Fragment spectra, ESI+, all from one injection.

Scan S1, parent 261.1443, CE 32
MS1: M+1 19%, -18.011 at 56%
84.044 515 C4H6NO+ (C7H15NO4 lost)
84.081 38
86.096 641 C5H12N+ (C6H9NO5 lost)
102.055 172 C4H8NO2+ (C7H13NO3 lost)
129.066 56 C5H9N2O2+ (C6H12O3 lost)
132.102 807 C6H14NO2+ (C5H7NO3 lost)
141.066 58 C6H9N2O2+ (C5H12O3 lost)
197.129 944 C10H17N2O2+ (CH2O2 + H2O lost)
225.124 94 C11H17N2O3+ (2 H2O lost)
243.134 1000 C11H19N2O4+ (H2O lost)
Ion C11H21N2O5+, likely [M+H]+ of C11H20N2O5; structure open. Eluted at 3.9 min.
Structure candidates for C11H20N2O5 [M+H]+, most likely first: Glu-Leu, CC(C)CC(NC(=O)C(N)CCC(=O)O)C(=O)O, p=0.50; glutamylisoleucine, CCC(C)C(NC(=O)C(N)CCC(=O)O)C(=O)O, p=0.04; none of these, p=0.46

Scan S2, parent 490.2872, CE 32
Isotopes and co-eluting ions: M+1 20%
74.060 43 C3H8NO+
84.081 353 C5H10N+
129.102 1000 C6H13N2O+
140.071 77 C7H10NO2+
147.113 62 C6H15N2O2+
168.065 41 C8H10NO3+
185.092 31
203.103 150 C8H15N2O4+
231.098 76 C9H15N2O5+
240.134 96 C11H18N3O3+
243.170 74 C12H23N2O3+
260.197 427 C12H26N3O3+
359.192 47 C15H27N4O6+ (C6H13NO2 lost)
490.287 504 precursor
Ion C21H40N5O8+, likely [M+H]+ of C21H39N5O8; structure open. Eluted at 3.9 min.
Structure candidates for C21H39N5O8 [M+H]+, most likely first: CC(C)CC(NC(=O)C(CCCCN)NC(=O)C(CCC(=O)O)NC(=O)C(N)C(C)O)C(=O)O (in silico), p=0.10; CCC(C)C(NC(=O)C(CCCCN)NC(=O)C(CCC(=O)O)NC(=O)C(N)C(C)O)C(=O)O (in silico), p=0.03; none of these, p=0.87

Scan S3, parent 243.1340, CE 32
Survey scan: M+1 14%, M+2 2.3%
84.044 704 C4H6NO+ (C7H13NO3 lost)
84.081 62 C5H10N+ (C6H9NO4 lost)
86.096 1000 C5H12N+ (C6H7NO4 lost)
129.066 82 C5H9N2O2+ (C6H10O2 lost)
132.102 940 C6H14NO2+ (C5H5NO2 lost)
141.066 78 C6H9N2O2+ (C5H10O2 lost)
197.129 908 C10H17N2O2+ (CH2O2 lost)
225.124 48 C11H17N2O3+ (H2O lost)
243.132 249 precursor
Ion formula C11H19N2O4+; adduct and structure open. Eluted at 3.9 min.

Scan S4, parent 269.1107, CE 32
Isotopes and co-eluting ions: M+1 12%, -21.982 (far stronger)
154.084 78 C6H13NNaO2+ (C4H5NO3 lost)
156.027 491 C4H7NNaO4+ (C6H11NO lost)
269.111 1000 precursor
Ion C10H18N2NaO5+, likely [M+Na]+ of C10H18N2O5; structure open. Eluted at 3.9 min.
Structure candidates for C10H18N2O5 [M+Na]+, most likely first: aspartylleucine, CC(C)CC(NC(=O)C(N)CC(=O)O)C(=O)O, p=0.08; Ile-Asp, CCC(C)C(N)C(=O)NC(CC(=O)O)C(=O)O, p=0.03; none of these, p=0.89

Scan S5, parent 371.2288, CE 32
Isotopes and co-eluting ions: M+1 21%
84.044 37
84.081 203 C5H10N+
86.096 63 C5H12N+
129.102 1000 C6H13N2O+
139.087 38
195.113 34
222.123 125 C11H16N3O2+ (C6H15NO3 lost)
223.108 55 C11H15N2O3+ (C6H16N2O2 lost)
240.134 478 C11H18N3O3+ (C6H13NO2 lost)
258.145 143 C11H20N3O4+ (C6H11NO lost)
353.216 34
371.229 561 precursor
Ion formula C17H31N4O5+; adduct and structure open. Eluted at 3.9 min.

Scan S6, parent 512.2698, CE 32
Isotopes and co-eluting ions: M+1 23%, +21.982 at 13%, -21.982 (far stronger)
56.915 36
56.921 27
70.065 16 C4H8N+
96.041 15
110.072 42 C5H8N3+
151.084 168 C6H12N2NaO+
154.082 19 C3H12N3O4+
169.094 22
192.027 26 C7H7NNaO4+
226.077 25 C18H10+•
227.065 121
236.052 33 C6H10N3O7+
253.081 36
271.091 147 C9H16N2NaO6+
282.179 156 C12H25N3NaO3+
298.139 20
337.147 69
355.160 85 C13H24N4NaO6+ (C8H15NO2 lost)
381.173 125
399.185 196 C15H28N4NaO7+ (C6H11NO lost)
468.242 90 C19H35N5NaO7+ (C2H4O lost)
512.270 1000 precursor
Ion C21H39N5NaO8+, likely [M+Na]+ of C21H39N5O8; structure open. Eluted at 3.9 min.

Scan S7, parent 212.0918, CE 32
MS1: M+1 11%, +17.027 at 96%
69.070 493 C5H9+ (C5H5NO4 lost)
73.065 39
97.065 40 C6H9O+ (C4H5NO3 lost)
98.024 195 C4H4NO2+ (C6H10O2 lost)
110.024 1000 C5H4NO2+ (C5H10O2 lost)
124.039 195 C6H6NO2+ (C4H8O2 lost)
166.086 958 C9H12NO2+ (CH2O2 lost)
212.093 81 precursor
Ion formula C10H14NO4+; adduct and structure open. Eluted at 3.9 min.

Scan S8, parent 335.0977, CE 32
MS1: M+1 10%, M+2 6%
79.054 51 C6H7+
81.070 108 C6H9+
156.962 129 CHO9+ (C12H18O lost)
159.047 248
174.973 241 CH3O10+ (C12H16 lost)
177.058 48
182.978 31
194.978 65 C4H3O9+ (C9H16O lost)
199.009 60 C4H7O9+ (C9H12O lost)
208.993 66 C5H5O9+ (C8H14O lost)
212.988 137 C4H5O10+ (C9H14 lost)
219.014 167 C7H7O8+ (C6H12O2 lost)
220.991 31
237.024 101 C7H9O9+ (C6H10O lost)
239.002 31
261.061 1000 C10H13O8+ (C3H6O2 lost)
279.072 127 C10H15O9+ (C3H4O lost)
335.098 345 precursor
The ion is best explained as C13H19O10+. Eluted at 4.0 min.

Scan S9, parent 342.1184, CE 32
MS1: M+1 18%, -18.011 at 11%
84.081 65 C5H10N+
97.027 54
120.081 318 C8H10N+
130.065 203 C9H8N+
131.048 70 C9H7O+
132.081 154 C9H10N+
144.080 98 C10H10N+ (C5H10O8 lost)
156.081 109 C11H10N+ (C4H10O8 lost)
162.091 142 C10H12NO+ (C5H8O7 lost)
166.085 70 C9H12NO2+ (C6H8O6 lost)
198.090 90
260.090 128 C11H16O7+•
264.734 49
278.102 583 C14H16NO5+ (CH2O2 + H2O lost)
296.113 284 C14H18NO6+ (CH2O2 lost)
306.096 732
324.107 1000 C15H18NO7+ (H2O lost)
Ion C15H20NO8+, likely [M+H]+ of C15H19NO8; structure open. Eluted at 4.0 min.
Structure candidates for C15H19NO8 [M+H]+, most likely first: O=C(O)C(Cc1ccccc1)NC(=O)C1OC(O)C(O)C(O)C1O (in silico), p=0.15; O=C(O)C(Cc1ccccc1)NCC(=O)C(O)C(O)C(O)C(=O)O, p=0.05; none of these, p=0.80

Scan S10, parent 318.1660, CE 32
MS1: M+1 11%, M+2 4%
70.029 46 C3H4NO+
86.097 639 C5H12N+
90.055 129 C3H8NO2+
159.077 229 C6H11N2O3+ (C7H13NO3 lost)
187.072 40
205.082 1000 C7H13N2O5+ (C6H11NO lost)
229.119 178 C10H17N2O4+ (C3H7NO2 lost)
318.166 150 precursor
Ion C13H24N3O6+, likely [M+H]+ of C13H23N3O6; structure open. Eluted at 4.0 min.
Structure candidates for C13H23N3O6 [M+H]+, most likely first: Leu-Asp-Ala, CC(C)CC(N)C(=O)NC(CC(=O)O)C(=O)NC(C)C(=O)O, p=0.07; Ile-Asp-Ala, CCC(C)C(N)C(=O)NC(CC(=O)O)C(=O)NC(C)C(=O)O, p=0.07; none of these, p=0.86

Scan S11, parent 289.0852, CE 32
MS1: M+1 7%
70.065 134 C4H8N+
84.081 34
100.022 157 C4H6NS+ (C7H11NO5 lost)
116.071 343 C5H10NO2+ (C6H7NO3S lost)
130.066 40
146.027 209 C5H8NO2S+ (C6H9NO3 lost)
156.048 207 C7H10NOS+ (C4H7NO4 lost)
197.073 68
202.054 117 C8H12NO3S+ (C3H5NO2 lost)
243.080 1000 C10H15N2O3S+ (CH2O2 lost)
Ion C11H17N2O5S+, likely [M+H]+ of C11H16N2O5S; structure open. Eluted at 4.0 min.
Structure candidates for C11H16N2O5S [M+H]+, most likely first: CC1(C(=O)O)NC(C(=O)N2CCCC2C(=O)O)CS1 (in silico), p=0.06; O=C(O)C1CSCC(C(=O)N2CCCC2C(=O)O)N1 (in silico), p=0.05; none of these, p=0.89

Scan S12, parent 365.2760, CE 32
60.092 65
70.066 70 C4H8N+
84.045 249 C4H6NO+
84.081 677 C5H10N+
86.096 134 C5H12N+
88.039 69 C3H6NO2+
102.054 75
110.071 246 C5H8N3+
112.112 849 C7H14N+
127.123 213 C7H15N2+
129.103 115 C6H13N2O+
129.139 1000 C7H17N2+
130.051 314 C5H8NO3+
147.076 164 C5H11N2O3+
153.138 80 C9H17N2+
201.123 109
227.223 240 C12H27N4+ (C4H10O5 lost)
239.222 181
293.233 97
329.258 314
347.265 130 C16H35N4O4+ (H2O lost)
365.276 294 precursor
Ion C16H37N4O5+, likely [M+H]+ of C16H36N4O5; structure open. Eluted at 4.0 min.

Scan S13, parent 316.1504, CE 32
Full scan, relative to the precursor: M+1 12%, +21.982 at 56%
60.045 129 C2H6NO+
72.081 316 C4H10N+
84.044 468 C4H6NO+
106.050 1000 C3H8NO3+
130.052 83
183.113 962 C9H15N2O2+ (C4H7NO4 lost)
211.108 132 C10H15N2O3+ (C3H7NO3 lost)
298.140 89 C13H20N3O5+ (H2O lost)
302.061 135
Ion C13H22N3O6+, likely [M+H]+ of C13H21N3O6; structure open. Eluted at 4.0 min.
Structure candidates, most likely first: Glu-Val-Ser, CC(C)C(NC(=O)C(N)CCC(=O)O)C(=O)NC(CO)C(=O)O as [M+H-H2O]+, p=0.17; CC(C)C(NC(=O)C1CCC(=O)N1)C(=O)NC(CO)C(=O)O as [M+H]+ (in silico), p=0.05; none of these, p=0.78

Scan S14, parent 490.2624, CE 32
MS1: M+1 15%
84.081 252 C5H10N+
110.072 34
129.067 36
129.102 1000 C6H13N2O+
147.076 53
171.111 35
186.124 213 C8H16N3O2+
234.109 59
257.162 133
308.174 36
326.182 35
344.194 165 C16H28N2O6+•
362.203 76
472.251 33
490.263 487 precursor
Ion C19H36N7O8+, likely [M+H]+ of C19H35N7O8; structure open. Eluted at 4.1 min.

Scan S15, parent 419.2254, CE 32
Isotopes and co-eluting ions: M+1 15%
60.045 75 C2H6NO+
84.081 265 C5H10N+
105.066 63 C3H9N2O2+
129.102 1000 C6H13N2O+
130.050 96 C5H8NO3+
139.087 38
141.103 41 C7H13N2O+
147.076 170 C5H11N2O3+
168.113 41 C8H14N3O+
169.097 75 C8H13N2O2+
170.047 35
171.112 46
186.124 498 C8H16N3O2+
199.072 69 C8H11N2O4+
216.095 73
217.083 111
225.134 42
234.109 546 C8H16N3O5+ (C8H15N3O2 lost)
255.146 85 C11H19N4O3+ (C5H12N2O4 lost)
273.156 128 C11H21N4O4+ (C5H10N2O3 lost)
401.215 79 C16H29N6O6+ (H2O lost)
419.225 878 precursor
Ion C16H31N6O7+, likely [M+H]+ of C16H30N6O7; structure open. Eluted at 4.1 min.
Structure candidates for C16H30N6O7 [M+H]+, most likely first: NCCCCC(NC(=O)CN)C(=O)NC(CO)C(=O)NC(CCC(N)=O)C(=O)O (in silico), p=0.18; none of these, p=0.82

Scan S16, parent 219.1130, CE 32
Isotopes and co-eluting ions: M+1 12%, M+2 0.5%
70.065 1000 C4H8N+ (C8H7NO2 lost)
205.012 36
219.112 99 precursor
Ion formula C12H15N2O2+; adduct and structure open. Eluted at 4.1 min.

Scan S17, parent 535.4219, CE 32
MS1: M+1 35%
69.070 28 C5H9+
84.081 251 C5H10N+
98.097 128 C6H12N+
103.123 56 C5H15N2+
112.112 529 C7H14N+
115.123 28 C6H15N2+
127.123 72 C7H15N2+
129.139 293 C7H17N2+
145.102 60 C11H13+
148.113 27 C10H14N+
169.102 41 C13H13+
172.181 63 C9H22N3+
184.181 34 C10H22N3+
187.112 57 C13H15O+
205.123 142 C13H17O2+
299.199 26
317.212 82 C20H29O3+
390.263 56 C21H34N4O3+•
407.290 202 C23H39N2O4+ (C7H16N2 lost)
461.337 97 C27H45N2O4+ (C3H10N2 lost)
517.411 82 C30H53N4O3+ (H2O lost)
535.423 1000 precursor
Tentative composition C30H55N4O4+. Eluted at 4.1 min.

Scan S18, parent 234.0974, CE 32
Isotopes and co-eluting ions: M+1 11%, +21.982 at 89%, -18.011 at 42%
55.018 75 C3H3O+ (C6H13NO5 lost)
98.024 31
112.112 62 C7H14N+ (C2H2O6 lost)
128.071 55 C6H10NO2+ (C3H6O4 lost)
142.087 38
144.065 39
145.049 71 C6H9O4+ (C3H7NO2 lost)
170.081 218 C8H12NO3+ (CH2O2 + H2O lost)
198.076 1000 C9H12NO4+ (2 H2O lost)
216.087 281 C9H14NO5+ (H2O lost)
234.097 45 precursor
Ion C9H16NO6+, likely [M+H]+ of C9H15NO6; structure open. Eluted at 4.1 min.
Structure candidates for C9H15NO6 [M+H]+, most likely first: CC(C)(C(=O)O)C(O)C(=O)NCCC(=O)O, p=0.50; none of these, p=0.50

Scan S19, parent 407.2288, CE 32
69.070 66 C5H9+
70.065 535 C4H8N+
84.045 82 C4H6NO+
84.081 210 C5H10N+
86.096 134 C5H12N+
98.060 289 C5H8NO+
105.070 61 C8H9+
110.072 223 C5H8N3+
116.071 162 C5H10NO2+
126.055 429 C6H8NO2+
129.103 111 C6H13N2O+
148.113 90 C10H14N+
151.125 83
165.138 246
187.114 92
195.113 233 C10H15N2O2+
205.124 128
213.123 1000 C10H17N2O3+ (C10H14N2O2 lost)
310.176 495 C15H24N3O4+ (C5H7NO lost)
350.236 79
390.265 168
403.707 61
Ion C20H31N4O5+, likely [M+H]+ of C20H30N4O5; structure open. Eluted at 4.1 min.
Structure candidates for C20H30N4O5 [M+H]+, most likely first: O=C(O)C1CCCN1C(=O)C1CCCN1C(=O)C1CCCN1C(=O)C1CCCN1 (in silico), p=0.22; O=C(OC(=O)C1CCCN1C(=O)C1CCCN1)C1CCCN1C(=O)C1CCCN1, p=0.03; none of these, p=0.75

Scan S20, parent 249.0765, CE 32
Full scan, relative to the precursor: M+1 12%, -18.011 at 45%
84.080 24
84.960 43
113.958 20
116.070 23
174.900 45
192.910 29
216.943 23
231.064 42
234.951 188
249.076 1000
No annotation. Eluted at 4.2 min.

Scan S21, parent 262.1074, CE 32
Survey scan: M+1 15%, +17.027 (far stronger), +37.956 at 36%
70.065 1000 C4H8N+ (C10H8O4 lost)
107.049 70 C7H7O+ (C7H9NO3 lost)
114.055 444 C5H8NO2+ (C9H8O2 lost)
119.049 74 C8H7O+ (C6H9NO3 lost)
121.064 82 C8H9O+ (C6H7NO3 lost)
137.060 41 C8H9O2+ (C6H7NO2 lost)
147.019 30
147.044 502 C9H7O2+ (C5H9NO2 lost)
216.120 71
220.098 35
234.113 225 C13H16NO3+ (CO lost)
248.900 36
262.106 358 precursor
Ion formula C14H16NO4+; adduct and structure open. Eluted at 4.2 min.

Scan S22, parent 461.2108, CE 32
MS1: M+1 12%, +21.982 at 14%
224.089 33
242.100 1000 C9H17NNaO5+
Ion formula C18H34N2NaO10+; adduct and structure open. Eluted at 4.2 min.

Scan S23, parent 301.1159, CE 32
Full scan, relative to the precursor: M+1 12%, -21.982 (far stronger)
86.096 25 C5H12N+
138.053 164 C5H9NNaO2+ (C9H9NO2 lost)
204.063 600 C9H11NNaO3+ (C5H7NO lost)
283.048 26
301.117 1000 precursor
Ion C14H18N2NaO4+, likely [M+Na]+ of C14H18N2O4; structure open. Eluted at 4.2 min.
Structure candidates for C14H18N2O4 [M+Na]+, most likely first: tyrosyl-proline, NC(Cc1ccc(O)cc1)C(=O)N1CCCC1C(=O)O, p=0.11; prolyltyrosine, O=C(O)C(Cc1ccc(O)cc1)NC(=O)C1CCCN1, p=0.08; none of these, p=0.81

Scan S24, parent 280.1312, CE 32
70.065 117 C4H8N+
71.069 61
91.054 32
114.055 40
116.071 1000 C5H10NO2+ (C8H13KO lost)
117.074 576
119.050 52 C8H7O+ (C5H16KNO2 lost)
120.053 53
136.076 748 C8H10NO+ (C5H13KO2 lost)
137.079 917
148.047 36
263.108 60
Ion formula C13H23KNO3+; adduct and structure open. This ion alone may not settle the call. Eluted at 4.2 min.

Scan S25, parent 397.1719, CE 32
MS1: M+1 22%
120.081 1000 C8H10N+
127.051 32
235.107 35
253.119 135 C12H17N2O4+ (C5H8N2O3 lost)
274.119 117 C14H16N3O3+ (C3H9NO4 lost)
379.163 42
Ion C17H25N4O7+, likely [M+H]+ of C17H24N4O7; structure open. Eluted at 4.3 min.
Structure candidates for C17H24N4O7 [M+H]+, most likely first: NCC(=O)NC(CO)C(=O)NC(Cc1ccccc1)C(=O)NC(CO)C(=O)O (in silico), p=0.22; none of these, p=0.78

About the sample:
Organism: Homo sapiens
Instrument: Thermo Q Exactive HF-X Orbitrap
Study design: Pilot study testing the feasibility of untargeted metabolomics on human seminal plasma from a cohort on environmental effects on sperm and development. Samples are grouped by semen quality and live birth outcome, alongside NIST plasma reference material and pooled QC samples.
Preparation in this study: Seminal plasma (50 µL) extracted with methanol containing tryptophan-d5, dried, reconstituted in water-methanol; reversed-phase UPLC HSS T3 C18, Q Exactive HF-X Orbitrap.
Sample metadata: material: seminal plasma; birth outcome: Not-live birth; clinical group: low semen quality; chromatography: Reversed phase; Acquity UPLC HSS T3 C18 (100 x 2.1mm, 1.8um)
Data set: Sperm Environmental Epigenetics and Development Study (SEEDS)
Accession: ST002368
